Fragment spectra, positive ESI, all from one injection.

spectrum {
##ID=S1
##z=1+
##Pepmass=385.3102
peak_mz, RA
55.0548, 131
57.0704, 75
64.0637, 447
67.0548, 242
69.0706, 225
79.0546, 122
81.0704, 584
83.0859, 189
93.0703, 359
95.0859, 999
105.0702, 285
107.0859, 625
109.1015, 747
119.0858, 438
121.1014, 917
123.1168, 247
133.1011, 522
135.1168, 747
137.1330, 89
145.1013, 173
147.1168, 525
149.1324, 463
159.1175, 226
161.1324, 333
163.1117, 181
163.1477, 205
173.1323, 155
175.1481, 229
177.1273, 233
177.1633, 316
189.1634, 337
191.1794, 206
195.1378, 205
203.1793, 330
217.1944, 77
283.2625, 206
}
C26H44O4, seen as [M+H-2H2O]+. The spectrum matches Obeticholic acid, CCC1C(O)C2C3CCC(C(C)CCC(=O)O)C3(C)CCC2C2(C)CCC(O)CC12 (MSI level 2). Eluted at 368 s.
Fragment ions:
55.0548: C4H7+
67.0548: C5H7+
79.0546: C6H7+
81.0704: C6H9+
83.0859: C6H11+
93.0703: C7H9+
95.0859: C7H11+
105.0702: C8H9+
107.0859: C8H11+
109.1015: C8H13+
119.0858: C9H11+
123.1168: C9H15+
137.1330: C10H17+
145.1013: C11H13+
149.1324: C11H17+
159.1175: C12H15+
161.1324: C12H17+
163.1117: C11H15O+
163.1477: C12H19+
173.1323: C13H17+
175.1481: C13H19+
177.1273: C12H17O+
177.1633: C13H21+
189.1634: C14H21+
191.1794: C14H23+
195.1378: C12H19O2+
203.1793: C15H23+

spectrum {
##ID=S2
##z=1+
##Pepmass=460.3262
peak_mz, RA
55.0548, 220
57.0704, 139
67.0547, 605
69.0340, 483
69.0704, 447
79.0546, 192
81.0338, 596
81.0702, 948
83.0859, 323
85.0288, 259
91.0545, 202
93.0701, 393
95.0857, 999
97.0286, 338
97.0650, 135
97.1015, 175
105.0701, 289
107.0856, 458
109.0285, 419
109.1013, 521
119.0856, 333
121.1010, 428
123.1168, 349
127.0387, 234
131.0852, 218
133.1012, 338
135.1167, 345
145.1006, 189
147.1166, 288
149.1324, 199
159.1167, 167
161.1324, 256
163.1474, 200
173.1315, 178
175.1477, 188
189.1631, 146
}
[M+NH4]+ of C24H42O7; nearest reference CC(CCOC(=O)CCC(=O)O)CCC1(C)C(C)CCC2(C)C1CC(O)C(O)C2(C)O, or a close isomer. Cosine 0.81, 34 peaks. Eluted at 376 s.
Fragment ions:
55.0548: C4H7+
57.0704: C4H9+
67.0547: C5H7+
69.0704: C5H9+
79.0546: C6H7+
81.0702: C6H9+
83.0859: C6H11+
91.0545: C7H7+
93.0701: C7H9+
95.0857: C7H11+
97.1015: C7H13+
105.0701: C8H9+
107.0856: C8H11+
109.1013: C8H13+
119.0856: C9H11+
123.1168: C9H15+
131.0852: C10H11+
145.1006: C11H13+
149.1324: C11H17+
159.1167: C12H15+
161.1324: C12H17+
175.1477: C13H19+

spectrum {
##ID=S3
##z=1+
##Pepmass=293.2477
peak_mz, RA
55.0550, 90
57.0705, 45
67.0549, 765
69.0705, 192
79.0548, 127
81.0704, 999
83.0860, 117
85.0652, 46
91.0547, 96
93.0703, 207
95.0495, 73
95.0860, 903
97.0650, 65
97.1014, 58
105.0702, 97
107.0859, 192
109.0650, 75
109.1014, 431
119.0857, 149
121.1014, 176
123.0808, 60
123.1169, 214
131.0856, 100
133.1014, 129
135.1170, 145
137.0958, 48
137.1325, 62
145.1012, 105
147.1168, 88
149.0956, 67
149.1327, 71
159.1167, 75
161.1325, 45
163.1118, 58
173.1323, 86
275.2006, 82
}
C19H32O2, seen as [M+H]+: FA 18:3 methyl ester. Eluted at 398 s.
Fragment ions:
55.0550: C4H7+
57.0705: C4H9+
67.0549: C5H7+
69.0705: C5H9+
79.0548: C6H7+
81.0704: C6H9+
83.0860: C6H11+
85.0652: C5H9O+
91.0547: C7H7+
93.0703: C7H9+
95.0495: C6H7O+
95.0860: C7H11+
97.0650: C6H9O+
97.1014: C7H13+
105.0702: C8H9+
107.0859: C8H11+
109.1014: C8H13+
119.0857: C9H11+
123.0808: C8H11O+
123.1169: C9H15+
131.0856: C10H11+
137.0958: C9H13O+
137.1325: C10H17+
145.1012: C11H13+
149.0956: C10H13O+
149.1327: C11H17+
159.1167: C12H15+
161.1325: C12H17+
163.1118: C11H15O+

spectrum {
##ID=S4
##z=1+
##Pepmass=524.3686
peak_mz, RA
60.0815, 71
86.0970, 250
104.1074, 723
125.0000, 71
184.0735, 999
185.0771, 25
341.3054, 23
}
LPC 18:0, C26H54NO7P, [M+H]+; lysophosphatidylcholine by its class-specific fragments. The spectrum gives chain length, not branching or attachment site. Eluted at 408 s.
Fragment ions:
60.0815: C3H10N+
86.0970: C5H12N+
104.1074: C5H14NO+
125.0000: C2H6O4P+
184.0735: C5H15NO4P+

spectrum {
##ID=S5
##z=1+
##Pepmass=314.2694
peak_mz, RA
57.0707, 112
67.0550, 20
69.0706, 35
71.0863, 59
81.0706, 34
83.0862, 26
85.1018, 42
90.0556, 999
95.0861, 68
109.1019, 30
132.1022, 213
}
[M+H]+ of C18H35NO3; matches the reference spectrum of O=C(O)C(C)NC(=O)CCCCCCCCCCCCCC. Branching and double-bond position are not determined by this spectrum. Eluted at 415 s.
Fragment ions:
57.0707: C4H9+
67.0550: C5H7+
69.0706: C5H9+
71.0863: C5H11+
81.0706: C6H9+
83.0862: C6H11+
85.1018: C6H13+
90.0556: C3H8NO2+
95.0861: C7H11+
109.1019: C8H13+

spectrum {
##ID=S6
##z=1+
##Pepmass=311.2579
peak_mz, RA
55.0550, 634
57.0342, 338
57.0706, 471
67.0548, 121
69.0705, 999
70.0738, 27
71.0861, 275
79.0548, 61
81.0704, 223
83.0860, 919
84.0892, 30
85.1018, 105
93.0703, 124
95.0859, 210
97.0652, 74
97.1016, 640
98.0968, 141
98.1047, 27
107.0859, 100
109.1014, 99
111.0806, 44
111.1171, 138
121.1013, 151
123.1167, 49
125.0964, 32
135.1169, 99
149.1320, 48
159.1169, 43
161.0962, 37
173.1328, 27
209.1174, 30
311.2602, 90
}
[M+H-H2O]+ of MG 16:1, C19H36O4; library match, given at the level the spectrum supports. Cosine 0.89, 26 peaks. Eluted at 428 s.
Fragment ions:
55.0550: C4H7+
57.0342: C3H5O+
57.0706: C4H9+
67.0548: C5H7+
69.0705: C5H9+
71.0861: C5H11+
79.0548: C6H7+
81.0704: C6H9+
83.0860: C6H11+
85.1018: C6H13+
93.0703: C7H9+
95.0859: C7H11+
97.0652: C6H9O+
97.1016: C7H13+
107.0859: C8H11+
109.1014: C8H13+
111.0806: C7H11O+
111.1171: C8H15+
123.1167: C9H15+
125.0964: C8H13O+
149.1320: C11H17+
311.2602: C19H35O3+ (precursor)

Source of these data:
Sample origin: Euphorbiaceae
Instrument: Q-Exactive Plus
Preparation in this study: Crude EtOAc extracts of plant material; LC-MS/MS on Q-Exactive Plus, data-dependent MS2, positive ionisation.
Run details: material: plant crude extract; extract: ethyl acetate; setting: New Caledonia; method: Q-Exactive Plus, ddMS2, positive mode
Title: New Caledonian Euphorbiaceae part2
